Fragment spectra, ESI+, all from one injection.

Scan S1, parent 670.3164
54.9208: 41 / 494.2843: 999 / 652.3062: 101 "C38H45F3NO3S+ (H2O lost)" / 670.3162: 540 "C38H47F3NO4S+ (precursor)"
Annotation: Best formula C38H46F3NO4S as [M+H]+; not identified further.

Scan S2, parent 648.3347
454.2926: 76 "C26H41NNaO4+ (C6H10O7 lost)" / 472.3027: 999 "C26H43NNaO5+ (C6H8O6 lost)" / 648.3341: 253 "C32H51NNaO11+ (precursor)"
Annotation: C32H51NNaO11+; most likely C32H51NO11 as [M+Na]+. No structure assigned. Class: Steroids and steroid derivatives.
Chance of each structure for C32H51NO11 [M+Na]+: 9% CC(CCC(=O)NCC(=O)O)C1CCC2C3CCC4CC(OC5OC(C(=O)O)C(O)C(O)C5O)CCC4(C)C3CC(O)C12C (in silico); 7% Glycochenodeoxycholic acid 3-glucuronide, CC(CCC(=O)NCC(=O)O)C1CCC2C3C(O)CC4CC(OC5OC(C(=O)O)C(O)C(O)C5O)CCC4(C)C3CCC12C; 84% other

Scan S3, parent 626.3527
170.2108: 50 / 175.1484: 52 "C13H19+" / 233.8544: 58 / 321.2578: 162 "C24H33+" / 339.2681: 189 "C24H35O+" / 414.2997: 999 "C26H40NO3+" / 432.3112: 141 "C26H42NO4+ (C6H10O7 lost)"
Annotation: C32H52NO11+; most likely C32H51NO11 as [M+H]+. No structure assigned. Another ion of the same compound would help confirm this.

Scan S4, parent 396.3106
60.0808: 111 "C3H10N+" / 69.0699: 47 "C5H9+" / 83.0855: 29 "C6H11+" / 85.0285: 638 "C4H5O2+" / 144.1020: 31 "C7H14NO2+" / 396.3109: 999 "C23H42NO4+ (precursor)"
Annotation: Ion formula C23H42NO4+; adduct and structure open.

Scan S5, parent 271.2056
83.0855: 32 "C6H11+ (C13H16O lost)" / 93.0700: 44 "C7H9+ (C12H18O lost)" / 95.0857: 44 "C7H11+ (C12H16O lost)" / 97.0650: 130 "C6H9O+ (C13H18 lost)" / 109.1015: 39 "C8H13+ (C11H14O lost)" / 116.0529: 61 / 119.0855: 46 "C9H11+ (C10H16O lost)" / 123.0807: 29 "C8H11O+ (C11H16 lost)" / 133.1014: 51 "C10H13+ (C9H14O lost)" / 135.1171: 48 "C10H15+ (C9H12O lost)" / 145.1015: 32 "C11H13+ (C8H14O lost)" / 147.1173: 58 "C11H15+ (C8H12O lost)" / 157.1013: 38 "C12H13+ (C7H14O lost)" / 159.1169: 86 "C12H15+ (C7H12O lost)" / 161.0960: 36 "C11H13O+ (C8H14 lost)" / 161.1328: 58 "C12H17+ (C7H10O lost)" / 163.1121: 32 "C11H15O+ (C8H12 lost)" / 171.1171: 44 "C13H15+ (C6H12O lost)" / 173.1331: 28 "C13H17+ (C6H10O lost)" / 175.1486: 91 "C13H19+ (C6H8O lost)" / 189.1276: 70 "C13H17O+ (C6H10 lost)" / 197.1327: 31 "C15H17+ (C4H10O lost)" / 211.1473: 37 "C16H19+ (C3H8O lost)" / 213.1640: 86 "C16H21+ (C3H6O lost)" / 225.1643: 24 "C17H21+ (C2H6O lost)" / 227.1797: 50 "C17H23+ (C2H4O lost)" / 253.1956: 298 "C19H25+ (H2O lost)" / 271.2060: 999 "C19H27O+ (precursor)"
Annotation: Ion formula C19H27O+; adduct and structure open.

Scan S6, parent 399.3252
53.0842: 26 / 67.0542: 32 "C5H7+" / 81.0698: 52 "C6H9+" / 102.1278: 40 / 107.0853: 45 "C8H11+" / 109.1010: 51 "C8H13+" / 116.1433: 136 / 119.0855: 25 "C9H11+" / 123.1164: 25 "C9H15+" / 131.0854: 33 "C10H11+" / 133.1012: 40 "C10H13+" / 145.1014: 62 "C11H13+" / 147.1168: 34 "C11H15+" / 159.1172: 60 "C12H15+" / 161.1331: 48 "C12H17+" / 171.1165: 38 "C13H15+" / 173.1325: 42 "C13H17+" / 201.1636: 30 "C15H21+ (C12H22O2 lost)" / 213.1638: 58 "C16H21+ (C11H22O2 lost)" / 227.1796: 72 "C17H23+ (C10H20O2 lost)" / 241.1954: 61 "C18H25+ (C9H18O2 lost)" / 253.1956: 32 "C19H25+ (C8H18O2 lost)" / 255.2110: 54 "C19H27+ (C8H16O2 lost)" / 279.8073: 24 / 381.3148: 275 "C27H41O+ (H2O lost)" / 384.1517: 32 / 399.3257: 999 "C27H43O2+ (precursor)"
Annotation: Ion formula C27H43O2+; adduct and structure open. Class: Steroids and steroid derivatives.

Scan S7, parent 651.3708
475.3387: 999 "C27H48NaO5+ (C6H8O6 lost)" / 651.3703: 400 "C33H56NaO11+ (precursor)"
Annotation: C33H56NaO11+; most likely C33H56O11 as [M+Na]+. No structure assigned.
Chance of each structure for C33H56O11 [M+Na]+: 10% CC(CC(CC(C)(C)O)OC1OC(C(=O)O)C(O)C(O)C1O)C1CCC2C3C(O)CC4CC(O)CCC4(C)C3CC(O)C12C; 90% other

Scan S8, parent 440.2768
86.0964: 108 "C5H12N+" / 104.1071: 695 "C5H14NO+" / 184.0735: 999 "C5H15NO4P+" / 257.2115: 62 "C15H29O3+ (C5H14NO4P lost)" / 422.2673: 91 "C20H41NO6P+ (H2O lost)" / 440.2770: 458 "C20H43NO7P+ (precursor)"
Annotation: Fragments are those of a lysophosphatidylcholine. Mass fits LPC 12:0, C20H42NO7P, as [M+H]+. Branching and the place of the chain on the backbone are not determined.

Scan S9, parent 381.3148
64.9772: 13 / 67.0543: 13 "C5H7+" / 81.0699: 30 "C6H9+" / 93.0700: 19 "C7H9+" / 107.0854: 21 "C8H11+" / 109.1011: 49 "C8H13+" / 119.0852: 17 "C9H11+" / 121.1015: 21 "C9H13+" / 133.1013: 14 "C10H13+" / 135.1168: 18 "C10H15+" / 137.8676: 15 / 145.1011: 41 "C11H13+" / 156.8043: 13 / 157.1015: 14 "C12H13+" / 159.1167: 30 "C12H15+" / 171.0627: 18 / 173.1322: 18 "C13H17+" / 175.1478: 15 "C13H19+" / 185.1332: 15 "C14H17+ (C13H24O lost)" / 213.1638: 14 "C16H21+ (C11H20O lost)" / 227.1797: 41 "C17H23+ (C10H18O lost)" / 241.1953: 21 "C18H25+ (C9H16O lost)" / 253.1947: 35 "C19H25+ (C8H16O lost)" / 255.2113: 23 "C19H27+ (C8H14O lost)" / 319.0077: 15 / 344.3383: 14 / 363.3044: 37 "C27H39+ (H2O lost)" / 381.3149: 999 "C27H41O+ (precursor)"
Annotation: Ion formula C27H41O+; adduct and structure open.

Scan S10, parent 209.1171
57.0699: 46 "C4H9+ (C8H8O3 lost)" / 135.0440: 55 "C8H7O2+ (C4H10O lost)" / 139.0390: 144 "C7H7O3+ (C5H10 lost)" / 153.0547: 247 "C8H9O3+ (C4H8 lost)" / 191.1065: 10 "C12H15O2+ (H2O lost)" / 209.1172: 999 "C12H17O3+ (precursor)"
Annotation: Ion formula C12H17O3+; adduct and structure open.

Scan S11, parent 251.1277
149.0598: 50 "C9H9O2+ (C5H10O2 lost)" / 164.0833: 111 "C10H12O2+•" / 209.1173: 999 "C12H17O3+ (C2H2O lost)"
Annotation: Ion formula C14H19O4+; adduct and structure open.

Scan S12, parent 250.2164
52.9029: 20 / 69.0699: 27 "C5H9+ (C11H19NO lost)" / 83.0858: 24 "C6H11+ (C10H17NO lost)" / 107.0856: 49 "C8H11+ (C8H17NO lost)" / 133.1420: 29 / 135.1170: 118 "C10H15+ (C6H13NO lost)" / 138.0914: 269 "C8H12NO+ (C8H16 lost)" / 149.1324: 31 "C11H17+ (C5H11NO lost)" / 152.1429: 37 "C10H18N+ (C6H10O lost)" / 191.1798: 142 "C14H23+ (C2H5NO lost)" / 194.1538: 21 "C12H20NO+ (C4H8 lost)" / 208.2062: 479 "C14H26N+ (C2H2O lost)" / 209.1175: 45 / 209.1904: 50 "C14H25O+ (C2H3N lost)" / 250.2168: 999 "C16H28NO+ (precursor)"
Annotation: Ion formula C16H28NO+; adduct and structure open.

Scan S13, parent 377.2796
64.9775: 7 / 84.0808: 36 "C5H10N+" / 130.0863: 11 "C6H12NO2+" / 233.1896: 18 "C16H25O+ (C6H12N2O2 lost)" / 248.2011: 62 "C16H26NO+ (C6H11NO2 lost)" / 265.1552: 10 "C14H21N2O3+ (C8H16 lost)" / 271.2063: 7 "C19H27O+ (C3H10N2O2 lost)" / 314.2483: 21 "C21H32NO+ (CH5NO2 lost)" / 316.2628: 7 "C21H34NO+ (CH3NO2 lost)" / 332.2587: 118 "C21H34NO2+ (CH3NO lost)" / 377.2799: 999 "C22H37N2O3+ (precursor)"
Annotation: C22H37N2O3+; most likely C22H36N2O3 as [M+H]+. No structure assigned.

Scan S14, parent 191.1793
57.0700: 44 "C4H9+ (C10H14 lost)" / 69.0699: 70 "C5H9+ (C9H14 lost)" / 83.0856: 169 "C6H11+ (C8H12 lost)" / 93.0700: 43 "C7H9+ (C7H14 lost)" / 107.0856: 151 "C8H11+ (C6H12 lost)" / 109.1012: 47 "C8H13+ (C6H10 lost)" / 119.0856: 51 "C9H11+ (C5H12 lost)" / 121.1013: 303 "C9H13+ (C5H10 lost)" / 135.1169: 999 "C10H15+ (C4H8 lost)" / 149.1326: 144 "C11H17+ (C3H6 lost)" / 168.9466: 46 / 191.1796: 801 "C14H23+ (precursor)"
Annotation: Ion formula C14H23+; adduct and structure open.
Chance of each structure for C14H24O [M+H-H2O]+: 8% CC(C)=CC1(O)C2(C)CCC(C2)C1(C)C; 4% 2-methyl-4-(2,6,6-trimethylcyclohexen-1-yl)but-3-en-2-ol, CC1=C(C=CC(C)(C)O)C(C)(C)CCC1; 3% 1,2,3,3,5,6-hexamethylbicyclo[2.2.2]oct-5-en-2-ol, CC1=C(C)C2(C)CCC1C(C)(C)C2(C)O; 85% other

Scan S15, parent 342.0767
69.0699: 364 "C5H9+" / 70.0400: 28 / 80.9480: 20 / 158.9764: 307 "C7H5Cl2+ (C8H13N3O2 lost)" / 186.9711: 38 "C8H5Cl2O+ (C7H13N3O lost)" / 204.9818: 53 "C8H7Cl2O2+ (C7H11N3 lost)" / 283.2623: 17 / 342.0771: 999 "C15H18Cl2N3O2+ (precursor)"
Annotation: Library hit: Propiconazole; C15H17Cl2N3O2; [M+H]+; CCCC1COC(Cn2cncn2)(c2ccc(Cl)cc2Cl)O1. Stereochemistry is not determined.

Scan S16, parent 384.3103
50.9777: 49 / 60.0809: 113 "C3H10N+" / 71.1038: 57 / 85.0285: 745 "C4H5O2+" / 126.9572: 52 / 150.1017: 92 / 157.0493: 122 "C7H9O4+" / 187.2317: 64 / 238.0375: 66 / 239.7675: 56 / 253.0800: 72 / 276.0370: 49 / 325.2391: 62 / 384.3111: 999 "C22H42NO4+ (precursor)"
Annotation: Lipid: CAR 15:1 (C22H41NO4, [M+H]+).

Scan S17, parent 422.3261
60.0807: 122 "C3H10N+" / 67.0543: 83 "C5H7+" / 69.0699: 22 "C5H9+" / 81.0700: 120 "C6H9+" / 85.0285: 513 "C4H5O2+" / 93.0698: 23 "C7H9+" / 95.0856: 144 "C7H11+" / 109.1011: 67 "C8H13+" / 123.1167: 34 "C9H15+" / 144.1020: 32 "C7H14NO2+" / 184.0739: 27 / 422.3264: 999 "C25H44NO4+ (precursor)"
Annotation: Ion formula C25H44NO4+; adduct and structure open.

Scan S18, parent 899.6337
175.1479: 45 "C13H19+" / 201.1636: 71 "C15H21+" / 321.2574: 117 "C24H33+" / 339.2678: 134 "C24H35O+" / 414.2997: 999 "C26H40NO3+" / 432.3097: 291 / 494.2852: 49 "C37H36N+"
Annotation: Ion formula C52H87N2O10+; adduct and structure open. Class: Steroids and steroid derivatives.
Chance of each structure for C26H43NO5 [2M+H]+: 30% glycodeoxycholic acid, CC(CCC(=O)NCC(=O)O)C1CCC2C3CCC4CC(O)CCC4(C)C3CC(O)C12C; 29% Glycoursodeoxycholic acid, CC(CCC(=O)NCC(=O)O)C1CCC2C3C(O)CC4CC(O)CCC4(C)C3CCC12C; 4% Glycohyodeoxycholic acid, CC(CCC(=O)NCC(=O)O)C1CCC2C3CC(O)C4CC(O)CCC4(C)C3CCC12C; 37% other

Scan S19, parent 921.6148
454.2920: 56 "C26H41NNaO4+" / 472.3027: 999 "C26H43NNaO5+"
Annotation: Ion formula C52H86N2NaO10+; adduct and structure open. Another ion of the same compound would help confirm this.

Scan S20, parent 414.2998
76.0393: 200 "C2H6NO2+" / 81.0699: 42 "C6H9+" / 95.0855: 36 "C7H11+" / 107.0856: 40 "C8H11+" / 109.1014: 37 "C8H13+" / 121.1012: 43 "C9H13+" / 133.1011: 35 "C10H13+" / 135.1169: 65 "C10H15+" / 147.1168: 63 "C11H15+" / 149.1324: 55 "C11H17+" / 158.0812: 113 "C7H12NO3+" / 159.1169: 34 "C12H15+" / 161.1325: 94 "C12H17+" / 163.1483: 32 "C12H19+" / 175.1481: 95 "C13H19+" / 177.1275: 37 "C12H17O+" / 185.1325: 32 "C14H17+" / 189.1638: 61 "C14H21+" / 201.1638: 151 "C15H21+" / 211.1483: 36 "C16H19+" / 215.1795: 115 "C16H23+ (C10H17NO3 lost)" / 229.1588: 34 "C16H21O+ (C10H19NO2 lost)" / 238.1439: 37 "C13H20NO3+ (C13H20 lost)" / 243.2109: 34 "C18H27+ (C8H13NO3 lost)" / 252.1598: 35 "C14H22NO3+ (C12H18 lost)" / 321.2577: 155 "C24H33+ (C2H7NO3 lost)" / 339.2682: 311 "C24H35O+ (C2H5NO2 lost)" / 414.2999: 999 "C26H40NO3+ (precursor)"
Annotation: Ion formula C26H40NO3+; adduct and structure open. Possibly formed in the source. Possibly an in-source product of S18.
